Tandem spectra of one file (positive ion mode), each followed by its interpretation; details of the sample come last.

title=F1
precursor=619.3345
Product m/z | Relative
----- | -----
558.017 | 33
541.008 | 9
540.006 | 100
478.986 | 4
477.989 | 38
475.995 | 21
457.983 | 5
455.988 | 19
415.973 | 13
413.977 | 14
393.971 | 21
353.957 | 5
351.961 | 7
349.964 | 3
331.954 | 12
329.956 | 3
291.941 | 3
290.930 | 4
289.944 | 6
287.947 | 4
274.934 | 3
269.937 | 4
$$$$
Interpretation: No confident match or formula. Retention time: 4.7 min.

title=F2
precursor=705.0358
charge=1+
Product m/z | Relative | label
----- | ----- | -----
471.223 | 6 | 
374.176 | 7 | 
327.174 | 6 | 
326.170 | 22 | 
318.183 | 18 | 
316.168 | 7 | 
248.148 | 15 | 
247.145 | 65 | 
246.133 | 6 | 
245.129 | 21 | 
227.103 | 48 | 
220.153 | 22 | 
219.149 | 100 | 
218.138 | 10 | 
217.133 | 41 | C13H17N2O+
199.108 | 20 | 
190.123 | 19 | C12H16NO+
169.097 | 27 | C8H13N2O2+
141.102 | 14 | C7H13N2O+
121.084 | 10 | 
120.081 | 94 | C8H10N+
70.065 | 11 | C4H8N+
$$$$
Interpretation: C21H24BrF2N4O16+ fits the precursor and fragments; [M+H]+ of C21H23BrF2N4O16. Structure not assigned. Retention time: 4.6 min.

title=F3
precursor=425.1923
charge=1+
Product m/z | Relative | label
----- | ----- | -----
407.181 | 6 | C20H27N2O7+ (H2O lost)
390.174 | 18 | 
389.171 | 85 | C20H25N2O6+ (2 H2O lost)
342.153 | 18 | 
341.150 | 85 | C19H21N2O4+ (CH8O4 lost)
265.127 | 17 | 
264.124 | 100 | C14H18NO4+ (C6H11NO4 lost)
263.139 | 14 | C14H19N2O3+ (C6H10O5 lost)
247.118 | 10 | 
246.112 | 29 | C14H16NO3+ (C6H13NO5 lost)
244.098 | 6 | C14H14NO3+ (C6H15NO5 lost)
242.102 | 12 | C11H16NO5+ (C9H13NO3 lost)
228.102 | 12 | C14H14NO2+ (C6H15NO6 lost)
202.087 | 11 | C12H12NO2+
198.091 | 30 | C13H12NO+
171.081 | 8 | C12H11O+
162.091 | 12 | C10H12NO+
144.080 | 7 | C10H10N+
132.080 | 10 | C9H10N+
120.081 | 23 | C8H10N+
116.070 | 21 | C5H10NO2+
114.055 | 6 | C5H8NO2+
$$$$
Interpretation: Ion C20H29N2O8+, likely [M+H]+ of C20H28N2O8; structure open. Likely class: Carboxylic acids and derivatives. Confidence 0.99. Retention time: 3.3 min.
Possible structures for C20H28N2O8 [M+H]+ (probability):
O=C(CNC(Cc1ccccc1)C(=O)N1CCCC1C(=O)O)C(O)C(O)C(O)CO (in silico): 19%
O=C(O)C1CCCN1C(=O)C(Cc1ccccc1)NCC1(O)OC(CO)C(O)C1O (in silico): 4%
not listed: 77%

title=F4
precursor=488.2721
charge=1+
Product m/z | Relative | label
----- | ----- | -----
470.261 | 30 | C21H36N5O7+ (H2O lost)
357.176 | 21 | C15H25N4O6+ (C6H13NO2 lost)
340.153 | 11 | 
339.166 | 24 | C15H23N4O5+ (C6H15NO3 lost)
258.108 | 63 | C10H16N3O5+
241.083 | 38 | C10H13N2O5+
240.098 | 96 | C10H14N3O4+
231.170 | 20 | C11H23N2O3+
231.117 | 9 | 
230.114 | 76 | C9H16N3O4+
213.088 | 38 | C9H13N2O4+
212.103 | 100 | C9H14N3O3+
201.124 | 16 | C9H17N2O3+
195.077 | 52 | C9H11N2O3+
183.114 | 12 | 
167.081 | 40 | C8H11N2O2+
132.102 | 13 | C6H14NO2+
129.066 | 24 | C5H9N2O2+
102.054 | 9 | C4H8NO2+
101.071 | 10 | C4H9N2O+
84.045 | 19 | C4H6NO+
72.081 | 20 | C4H10N+
$$$$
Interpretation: Ion C21H38N5O8+, likely [M+H]+ of C21H37N5O8; structure open. Confidence 0.98. Retention time: 3.4 min.
Possible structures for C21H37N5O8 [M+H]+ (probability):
CC(C)CC(NC(=O)C(NC(=O)C(CCC(=O)O)NC(=O)C(N)CCC(N)=O)C(C)C)C(=O)O (in silico): 8%
CCC(C)C(NC(=O)C(NC(=O)C(CCC(=O)O)NC(=O)C(N)CCC(N)=O)C(C)C)C(=O)O (in silico): 5%
not listed: 87%

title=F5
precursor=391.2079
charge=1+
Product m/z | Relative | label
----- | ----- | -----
373.195 | 5 | C17H29N2O7+ (H2O lost)
356.190 | 9 | 
355.186 | 58 | C17H27N2O6+ (2 H2O lost)
337.173 | 5 | 
309.179 | 5 | 
308.168 | 9 | 
307.164 | 41 | C16H23N2O4+ (CH8O4 lost)
248.150 | 4 | C11H22NO5+ (C6H9NO3 lost)
242.105 | 8 | 
231.142 | 7 | 
230.139 | 100 | C11H20NO4+ (C6H11NO4 lost)
229.156 | 4 | 
213.133 | 4 | 
212.129 | 32 | C11H18NO3+ (C6H13NO5 lost)
170.082 | 8 | C8H12NO3+
168.102 | 6 | C9H14NO2+
164.108 | 9 | C10H14NO+
129.101 | 4 | C6H13N2O+
128.105 | 3 | 
116.071 | 11 | C5H10NO2+
110.071 | 5 | 
84.083 | 3 | 
$$$$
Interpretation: Ion C17H31N2O8+, likely [M+H]+ of C17H30N2O8; structure open. Likely class: Carboxylic acids and derivatives. Confidence 0.92. Retention time: 3.0 min.
Possible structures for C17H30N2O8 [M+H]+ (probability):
CC(C)CC(NCC(=O)C(O)C(O)C(O)CO)C(=O)N1CCCC1C(=O)O (in silico): 17%
CCC(C)C(NCC(=O)C(O)C(O)C(O)CO)C(=O)N1CCCC1C(=O)O (in silico): 3%
not listed: 80%

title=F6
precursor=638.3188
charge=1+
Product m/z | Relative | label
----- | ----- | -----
638.318 | 46 | precursor
492.253 | 10 | 
491.251 | 27 | 
474.242 | 11 | 
473.239 | 33 | C24H33N4O6+ (C9H11NO2 lost)
445.245 | 24 | C23H33N4O5+ (C10H11NO3 lost)
375.175 | 18 | 
374.171 | 76 | C19H24N3O5+
327.174 | 9 | 
326.172 | 46 | 
265.155 | 13 | C14H21N2O3+
246.132 | 9 | 
245.129 | 55 | C14H17N2O2+
229.117 | 11 | C10H17N2O4+
228.107 | 13 | 
227.103 | 100 | C10H15N2O4+
217.134 | 53 | C13H17N2O+
201.124 | 16 | C9H17N2O3+
199.108 | 31 | C9H15N2O3+
166.086 | 19 | C9H12NO2+
120.081 | 28 | C8H10N+
70.065 | 9 | C4H8N+
$$$$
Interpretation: Ion C33H44N5O8+, likely [M+H]+ of C33H43N5O8; structure open. Confidence 1.00. Retention time: 4.5 min.
Possible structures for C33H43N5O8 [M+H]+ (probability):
CC(C)C(NC(=O)C(CCC(=O)O)NC(=O)C1CCCN1C(=O)C(N)Cc1ccccc1)C(=O)NC(Cc1ccccc1)C(=O)O (in silico): 22%
not listed: 78%

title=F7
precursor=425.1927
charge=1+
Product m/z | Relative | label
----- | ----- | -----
391.184 | 10 | 
390.174 | 13 | 
389.171 | 64 | C20H25N2O6+ (2 H2O lost)
343.164 | 15 | C19H23N2O4+ (CH6O4 lost)
342.153 | 22 | 
341.150 | 100 | C19H21N2O4+ (CH8O4 lost)
265.127 | 15 | 
264.124 | 93 | C14H18NO4+ (C6H11NO4 lost)
263.138 | 12 | C14H19N2O3+ (C6H10O5 lost)
246.113 | 27 | C14H16NO3+ (C6H13NO5 lost)
244.096 | 10 | C14H14NO3+ (C6H15NO5 lost)
242.103 | 12 | C11H16NO5+ (C9H13NO3 lost)
228.103 | 15 | C14H14NO2+ (C6H15NO6 lost)
202.087 | 9 | C12H12NO2+
198.092 | 35 | C13H12NO+
171.080 | 9 | C12H11O+
162.091 | 11 | C10H12NO+
150.091 | 9 | C9H12NO+
144.080 | 8 | C10H10N+
132.080 | 11 | C9H10N+
120.081 | 21 | C8H10N+
116.070 | 20 | C5H10NO2+
$$$$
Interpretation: Ion C20H29N2O8+, likely [M+H]+ of C20H28N2O8; structure open. Likely class: Carboxylic acids and derivatives. Confidence 0.99. Retention time: 3.1 min.
Possible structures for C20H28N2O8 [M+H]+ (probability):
O=C(CNC(Cc1ccccc1)C(=O)N1CCCC1C(=O)O)C(O)C(O)C(O)CO (in silico): 19%
O=C(O)C1CCCN1C(=O)C(Cc1ccccc1)NCC1(O)OC(CO)C(O)C1O (in silico): 4%
not listed: 77%

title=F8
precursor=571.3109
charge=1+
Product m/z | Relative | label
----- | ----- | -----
489.299 | 1 | 
488.801 | 2 | 
342.201 | 3 | 
329.183 | 5 | C14H25N4O5+
284.135 | 2 | 
244.137 | 3 | 
243.134 | 20 | C11H19N2O4+
232.121 | 2 | 
231.118 | 11 | 
230.113 | 100 | C9H16N3O4+
225.123 | 2 | 
216.142 | 5 | 
215.139 | 36 | C10H19N2O3+
213.087 | 10 | C9H13N2O4+
197.129 | 5 | C10H17N2O2+
170.117 | 1 | 
147.076 | 1 | 
133.060 | 7 | C4H9N2O3+
129.066 | 1 | 
110.072 | 4 | C5H8N3+
86.097 | 2 | 
70.065 | 4 | C4H8N+
$$$$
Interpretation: Ion C25H43N6O9+, likely [M+H]+ of C25H42N6O9; structure open. Likely class: Polypeptides. Confidence 0.99. Retention time: 3.3 min.
Possible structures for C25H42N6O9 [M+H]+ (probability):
CCC(C)C(NC(=O)C(N)CCC(=O)O)C(=O)NC(C(=O)N1CCCC1C(=O)NC(CC(N)=O)C(=O)O)C(C)C: 49%
not listed: 51%

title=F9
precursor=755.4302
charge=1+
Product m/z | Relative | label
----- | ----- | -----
755.429 | 13 | precursor
625.339 | 10 | 
624.335 | 29 | 
596.340 | 10 | 
587.330 | 6 | 
586.327 | 31 | 
585.324 | 100 | 
568.299 | 9 | C26H42N5O9+ (C8H17N3O2 lost)
526.269 | 7 | 
525.266 | 21 | C23H37N6O8+
455.234 | 14 | 
454.230 | 54 | 
426.234 | 12 | 
357.175 | 8 | 
356.165 | 19 | 
355.162 | 97 | 
258.109 | 8 | 
227.122 | 10 | 
226.119 | 85 | C10H16N3O3+
198.124 | 17 | C9H16N3O2+
115.087 | 11 | C5H11N2O+
70.065 | 7 | C4H8N+
$$$$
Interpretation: Ion C34H59N8O11+, likely [M+H]+ of C34H58N8O11; structure open. Confidence 0.91. Retention time: 4.1 min.

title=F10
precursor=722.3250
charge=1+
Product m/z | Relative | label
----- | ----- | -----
722.323 | 28 | precursor
704.315 | 20 | C40H40F2N7O3+ (H2O lost)
687.307 | 27 | 
686.305 | 56 | C40H38F2N7O2+ (2 H2O lost)
669.295 | 29 | 
668.293 | 72 | C40H36F2N7O+ (3 H2O lost)
639.287 | 21 | 
638.283 | 48 | 
560.272 | 12 | 
442.197 | 27 | 
424.188 | 28 | 
394.177 | 26 | 
313.141 | 14 | 
295.129 | 22 | 
277.120 | 37 | 
267.134 | 43 | 
249.124 | 30 | 
247.110 | 17 | 
246.117 | 12 | 
245.114 | 100 | 
219.113 | 18 | 
188.091 | 13 | C8H14NO4+
$$$$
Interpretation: Level 4: C40H41F2N7O4 | [M+H]+. Retention time: 3.6 min.

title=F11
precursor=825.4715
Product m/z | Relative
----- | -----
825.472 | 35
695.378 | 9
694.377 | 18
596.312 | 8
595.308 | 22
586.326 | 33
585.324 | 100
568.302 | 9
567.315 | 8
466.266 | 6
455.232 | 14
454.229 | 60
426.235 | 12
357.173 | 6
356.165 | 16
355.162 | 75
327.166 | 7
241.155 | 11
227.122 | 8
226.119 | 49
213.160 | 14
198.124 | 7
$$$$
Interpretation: Unassigned. Retention time: 4.3 min.

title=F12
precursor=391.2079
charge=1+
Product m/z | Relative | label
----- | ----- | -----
357.200 | 23 | 
356.188 | 10 | 
355.187 | 62 | C17H27N2O6+ (2 H2O lost)
339.191 | 10 | 
309.180 | 25 | C16H25N2O4+ (CH6O4 lost)
308.169 | 7 | 
307.164 | 45 | C16H23N2O4+ (CH8O4 lost)
258.133 | 7 | C12H20NO5+ (C5H11NO3 lost)
242.101 | 11 | C11H16NO5+ (C6H15NO3 lost)
231.142 | 13 | 
230.139 | 100 | C11H20NO4+ (C6H11NO4 lost)
216.125 | 28 | 
213.133 | 11 | 
212.128 | 33 | C11H18NO3+ (C6H13NO5 lost)
198.113 | 20 | C10H16NO3+ (C7H15NO5 lost)
182.118 | 7 | C10H16NO2+
168.102 | 7 | C9H14NO2+
164.108 | 20 | C10H14NO+
150.091 | 12 | C9H12NO+
128.107 | 10 | C7H14NO+
116.071 | 14 | C5H10NO2+
84.081 | 7 | C5H10N+
$$$$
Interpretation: Ion C17H31N2O8+, likely [M+H]+ of C17H30N2O8; structure open. Likely class: Carboxylic acids and derivatives. Confidence 0.91. Retention time: 2.9 min.
Possible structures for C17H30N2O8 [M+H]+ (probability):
CC(C)CC(NCC(=O)C(O)C(O)C(O)CO)C(=O)N1CCCC1C(=O)O (in silico): 17%
CCC(C)C(NCC(=O)C(O)C(O)C(O)CO)C(=O)N1CCCC1C(=O)O (in silico): 3%
not listed: 80%

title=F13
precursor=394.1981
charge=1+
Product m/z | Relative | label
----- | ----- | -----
330.194 | 8 | 
279.134 | 11 | 
255.136 | 7 | 
246.134 | 8 | 
231.124 | 18 | 
227.137 | 8 | 
201.123 | 100 | C9H17N2O3+ (C10H11NO3 lost)
183.113 | 92 | C9H15N2O2+
181.134 | 12 | 
166.086 | 39 | C9H12NO2+
156.101 | 33 | C8H14NO2+
138.091 | 22 | C8H12NO+
136.073 | 8 | 
131.048 | 7 | C9H7O+
120.081 | 94 | C8H10N+
110.071 | 24 | C5H8N3+
102.055 | 34 | C4H8NO2+
86.097 | 12 | C5H12N+
84.081 | 16 | C5H10N+
84.044 | 24 | C4H6NO+
72.081 | 17 | C4H10N+
70.066 | 26 | C4H8N+
$$$$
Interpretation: C19H27N3O6, [M+H]+: Glu-Val-Phe or an isomer (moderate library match). O=C(O)C(Cc1ccccc1)NC(=O)C(NC(=O)C(N)CCC(=O)O)C(C)C. Compound class: Organic Polymers / Polypeptides. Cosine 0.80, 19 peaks. Retention time: 3.5 min.

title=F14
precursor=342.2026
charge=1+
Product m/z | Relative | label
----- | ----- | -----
237.156 | 2 | 
211.106 | 4 | 
201.122 | 7 | C9H17N2O3+ (C7H11NO2 lost)
186.122 | 3 | 
184.116 | 9 | 
183.112 | 100 | C9H15N2O2+ (C7H13NO3 lost)
167.094 | 2 | 
165.056 | 2 | 
157.099 | 2 | 
155.118 | 8 | C8H15N2O+ (C8H13NO4 lost)
141.101 | 2 | 
138.091 | 18 | C8H12NO+
132.102 | 18 | C6H14NO2+
130.086 | 3 | 
110.072 | 3 | 
102.053 | 2 | 
94.064 | 2 | 
87.099 | 2 | 
86.097 | 33 | C5H12N+
84.081 | 1 | 
84.044 | 15 | C4H6NO+
72.081 | 18 | C4H10N+
$$$$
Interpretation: Ion formula C16H28N3O5+; adduct and structure open. Another ion of the same compound would help confirm this. Confidence 0.97. Retention time: 3.2 min.

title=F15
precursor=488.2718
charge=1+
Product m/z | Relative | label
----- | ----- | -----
311.171 | 9 | 
295.148 | 11 | 
294.145 | 62 | C14H20N3O4+ (C7H18N2O4 lost)
245.186 | 23 | C12H25N2O3+
245.096 | 13 | 
244.093 | 100 | C9H14N3O5+
227.069 | 19 | C12H9N3O2+•
226.082 | 99 | C9H12N3O4+
216.098 | 37 | C8H14N3O4+
209.056 | 27 | C9H9N2O4+
200.140 | 30 | C9H18N3O2+
199.072 | 64 | C8H11N2O4+
198.088 | 11 | C8H12N3O3+
183.113 | 26 | C9H15N2O2+
181.061 | 43 | C8H9N2O3+
166.050 | 14 | C8H8NO3+
157.061 | 24 | C6H9N2O3+
155.118 | 9 | C8H15N2O+
132.102 | 9 | C6H14NO2+
102.055 | 32 | C4H8NO2+
86.096 | 51 | C5H12N+
84.045 | 32 | C4H6NO+
$$$$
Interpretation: Ion C21H38N5O8+, likely [M+H]+ of C21H37N5O8; structure open. Likely class: Polypeptides. Confidence 1.00. Retention time: 3.8 min.
Possible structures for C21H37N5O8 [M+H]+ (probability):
CC(C)CC(NC(=O)C(CC(C)C)NC(=O)C(CC(N)=O)NC(=O)C(N)CCC(=O)O)C(=O)O (in silico): 6%
CCC(C)C(NC(=O)C(CC(N)=O)NC(=O)C(N)CCC(=O)O)C(=O)NC(CC(C)C)C(=O)O (in silico): 5%
CCC(C)C(NC(=O)C(CC(C)C)NC(=O)C(CC(N)=O)NC(=O)C(N)CCC(=O)O)C(=O)O (in silico): 3%
not listed: 86%

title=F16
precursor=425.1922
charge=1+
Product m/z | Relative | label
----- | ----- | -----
390.175 | 16 | 
389.170 | 71 | C20H25N2O6+ (2 H2O lost)
342.153 | 20 | 
341.150 | 100 | C19H21N2O4+ (CH8O4 lost)
265.127 | 16 | 
264.123 | 100 | C14H18NO4+ (C6H11NO4 lost)
263.138 | 13 | C14H19N2O3+ (C6H10O5 lost)
247.118 | 9 | 
246.113 | 25 | C14H16NO3+ (C6H13NO5 lost)
244.097 | 8 | C14H14NO3+ (C6H15NO5 lost)
242.103 | 11 | C11H16NO5+ (C9H13NO3 lost)
228.102 | 13 | C14H14NO2+ (C6H15NO6 lost)
202.087 | 11 | 
198.091 | 38 | C13H12NO+
171.080 | 10 | C12H11O+
162.091 | 13 | C10H12NO+
144.081 | 9 | C10H10N+
132.081 | 12 | C9H10N+
120.081 | 23 | C8H10N+
116.070 | 25 | C5H10NO2+
114.055 | 7 | C5H8NO2+
91.054 | 8 | C7H7+
$$$$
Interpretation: Ion C20H29N2O8+, likely [M+H]+ of C20H28N2O8; structure open. Likely class: Carboxylic acids and derivatives. Confidence 0.99. Retention time: 3.2 min.
Possible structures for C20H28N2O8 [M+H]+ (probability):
O=C(CNC(Cc1ccccc1)C(=O)N1CCCC1C(=O)O)C(O)C(O)C(O)CO (in silico): 19%
O=C(O)C1CCCN1C(=O)C(Cc1ccccc1)NCC1(O)OC(CO)C(O)C1O (in silico): 4%
not listed: 77%

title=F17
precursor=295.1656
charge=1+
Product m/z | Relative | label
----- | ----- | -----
231.125 | 3 | 
137.079 | 8 | 
136.076 | 100 | C8H10NO+ (C7H13NO3 lost)
129.102 | 2 | 
121.065 | 2 | 
120.052 | 1 | 
119.049 | 21 | C8H7O+ (C7H16N2O3 lost)
118.064 | 2 | 
110.071 | 6 | 
92.057 | 1 | 
91.054 | 17 | C7H7+
86.097 | 2 | 
84.081 | 3 | 
$$$$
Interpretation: H-Tyr-Leu-OH, CC(C)CC(NC(=O)C(N)Cc1ccc(O)cc1)C(=O)O or a close isomer (C15H22N2O4, [M+H]+). Likely class: Carboxylic acids and derivatives. Confidence 0.95. Retention time: 3.0 min.
Possible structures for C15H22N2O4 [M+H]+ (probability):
H-Tyr-Leu-OH, CC(C)CC(NC(=O)C(N)Cc1ccc(O)cc1)C(=O)O: 31%
H-Tyr-Ile-OH, CCC(C)C(NC(=O)C(N)Cc1ccc(O)cc1)C(=O)O: 9%
not listed: 60%

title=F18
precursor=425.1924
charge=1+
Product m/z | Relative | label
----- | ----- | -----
391.184 | 18 | 
390.175 | 17 | 
389.171 | 79 | C20H25N2O6+ (2 H2O lost)
343.164 | 21 | C19H23N2O4+ (CH6O4 lost)
342.152 | 20 | 
341.150 | 100 | C19H21N2O4+ (CH8O4 lost)
292.119 | 8 | C15H18NO5+ (C5H11NO3 lost)
265.127 | 14 | 
264.123 | 99 | C14H18NO4+ (C6H11NO4 lost)
263.140 | 18 | C14H19N2O3+ (C6H10O5 lost)
246.113 | 31 | C14H16NO3+ (C6H13NO5 lost)
244.098 | 9 | 
242.102 | 14 | C11H16NO5+ (C9H13NO3 lost)
228.102 | 12 | C14H14NO2+ (C6H15NO6 lost)
216.124 | 13 | 
198.092 | 34 | 
162.092 | 10 | C10H12NO+
150.091 | 11 | C9H12NO+
144.081 | 11 | C10H10N+
132.080 | 9 | C9H10N+
120.081 | 23 | C8H10N+
116.070 | 22 | C5H10NO2+
$$$$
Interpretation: Ion C20H29N2O8+, likely [M+H]+ of C20H28N2O8; structure open. Likely class: Carboxylic acids and derivatives. Confidence 0.99. Retention time: 3.1 min.
Possible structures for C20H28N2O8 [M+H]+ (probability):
O=C(CNC(Cc1ccccc1)C(=O)N1CCCC1C(=O)O)C(O)C(O)C(O)CO (in silico): 19%
O=C(O)C1CCCN1C(=O)C(Cc1ccccc1)NCC1(O)OC(CO)C(O)C1O (in silico): 4%
not listed: 77%

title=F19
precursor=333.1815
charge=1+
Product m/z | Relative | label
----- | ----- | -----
333.181 | 2 | precursor
192.129 | 1 | 
191.126 | 12 | 
190.123 | 100 | C12H16NO+ (C6H9NO3 lost)
173.116 | 2 | 
172.112 | 13 | C12H14N+ (C6H11NO4 lost)
162.129 | 1 | 
157.090 | 2 | 
131.085 | 3 | 
120.079 | 7 | 
119.073 | 30 | C8H9N+•
118.065 | 3 | 
116.070 | 1 | 
105.069 | 2 | 
91.054 | 1 | 
70.065 | 2 | 
$$$$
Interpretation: Ion C18H25N2O4+, likely [M+H]+ of C18H24N2O4; structure open. Likely class: Carboxylic acids and derivatives. Confidence 0.98. Retention time: 3.6 min.

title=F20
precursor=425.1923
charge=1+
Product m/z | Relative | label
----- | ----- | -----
390.174 | 15 | 
389.171 | 71 | C20H25N2O6+ (2 H2O lost)
371.160 | 6 | C20H23N2O5+ (3 H2O lost)
342.153 | 22 | 
341.150 | 98 | C19H21N2O4+ (CH8O4 lost)
265.126 | 17 | 
264.123 | 100 | C14H18NO4+ (C6H11NO4 lost)
263.138 | 11 | C14H19N2O3+ (C6H10O5 lost)
247.119 | 8 | 
246.112 | 25 | C14H16NO3+ (C6H13NO5 lost)
244.097 | 9 | C14H14NO3+ (C6H15NO5 lost)
242.102 | 9 | C11H16NO5+ (C9H13NO3 lost)
228.103 | 14 | 
202.086 | 8 | C12H12NO2+
199.095 | 6 | 
198.091 | 33 | C13H12NO+
171.081 | 9 | C12H11O+
162.091 | 12 | C10H12NO+
144.081 | 7 | C10H10N+
132.080 | 10 | C9H10N+
120.081 | 19 | C8H10N+
116.071 | 21 | C5H10NO2+
$$$$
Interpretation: Ion C20H29N2O8+, likely [M+H]+ of C20H28N2O8; structure open. Likely class: Carboxylic acids and derivatives. Confidence 0.99. Retention time: 3.2 min.
Possible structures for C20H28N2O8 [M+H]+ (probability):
O=C(CNC(Cc1ccccc1)C(=O)N1CCCC1C(=O)O)C(O)C(O)C(O)CO (in silico): 19%
O=C(O)C1CCCN1C(=O)C(Cc1ccccc1)NCC1(O)OC(CO)C(O)C1O (in silico): 4%
not listed: 77%

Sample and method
Source given for the study: food metagenome
Acquired on: maXis
Method: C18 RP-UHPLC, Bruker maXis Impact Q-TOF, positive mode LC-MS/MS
Material: food and beverage
Extract: ethanol
Study: Global Foodomics dataset 3500
Repository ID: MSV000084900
